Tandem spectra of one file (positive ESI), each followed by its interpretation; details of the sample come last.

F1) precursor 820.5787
VS > 50 %: 679.5636 [C45H75O4+] | S 15–50 %: 184.0728 [C5H15NO4P+] | M 4–15 %: 369.3351 [C23H45O3+]; 354.2782 [C24H36NO+]; 164.0079; 159.1163 [C12H15+]; 145.1006 [C11H13+]; 133.1009 [C10H13+]; 131.0853 [C10H11+]; 123.1166 [C9H15+]; 120.9656; 119.0853 [C9H11+]; 117.0700 [C9H9+]; 109.1010 [C8H13+]; 107.0853 [C8H11+]; 105.0696 [C8H9+]; 104.1069 [C5H14NO+]; 97.1011 [C7H13+]; 95.0854 [C7H11+]; 93.0697 [C7H9+]; 91.0542 [C7H7+]
Composition C47H83NO8P+; not identified further. Likely class: Glycerophospholipids. Confidence 0.98. RT = 58.4 min

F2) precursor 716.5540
VS > 50 %: 339.2885 [C21H39O3+] | S 15–50 %: 378.2756 [C19H41NO4P+] | M 4–15 %: 353.3038 [C22H41O3+]; 325.2726 [C20H37O3+]; 280.2990 [C19H38N+]
Ion C40H79NO7P+, likely [M+H]+ of C40H78NO7P; structure open. Likely class: Glycerophospholipids. Confidence 0.99. RT = 58.6 min

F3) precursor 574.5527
VS > 50 %: 262.2523 [C18H32N+] | S 15–50 %: 280.2626 [C18H34NO+] | M 4–15 %: 290.2834 [C20H36N+]; 250.2522 [C17H32N+]
Composition C38H72NO2+; not identified further. Likely class: Fatty Acyls. Confidence 1.00. RT = 59.2 min

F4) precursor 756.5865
VS > 50 %: 615.5698 [C41H75O3+] | S 15–50 %: 573.4830; 364.2916; 146.9814 | M 4–15 %: 697.4764; 551.5020 [C35H67O4+]; 365.2948; 363.2884 [C23H39O3+]; 332.2942 [C22H38NO+]
Composition C43H83NO7P+; not identified further. Likely class: Glycerophospholipids. Confidence 1.00. RT = 59.2 min

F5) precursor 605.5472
VS > 50 %: 605.5483 [C39H73O4+ (precursor)]; 95.0853 [C7H11+] | S 15–50 %: 265.2517 [C18H33O+]; 135.1164 [C10H15+]; 123.1165 [C9H15+]; 121.1008 [C9H13+]; 111.1166 [C8H15+]; 109.1009 [C8H13+]; 97.1010 [C7H13+] | M 4–15 %: 293.2830 [C20H37O+]; 267.2675 [C18H35O+]; 247.2412 [C18H31+]; 165.1633 [C12H21+]; 163.1475 [C12H19+]; 149.1321 [C11H17+]; 137.1320 [C10H17+]; 107.0852 [C8H11+]; 93.0696 [C7H9+] | W ≤ 4 %: 284.2942; 275.2729 [C20H35+]; 239.2367 [C16H31O+]; 153.1271 [C10H17O+]; 125.1322 [C9H17+]
Composition C39H73O4+; not identified further. Confidence 0.96. RT = 59.3 min

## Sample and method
Source: Mus musculus
MS platform: LTQ Orbitrap Velos
Sample metadata: time: 1 days; extract: MPLEx chloroform/methanol, lipid phase; treatment: West Nile virus E218A mutant; strain: C57BL/6J; method: LC-MS/MS lipidomics, positive mode, C18 150 mm; material: brain cortex
Project: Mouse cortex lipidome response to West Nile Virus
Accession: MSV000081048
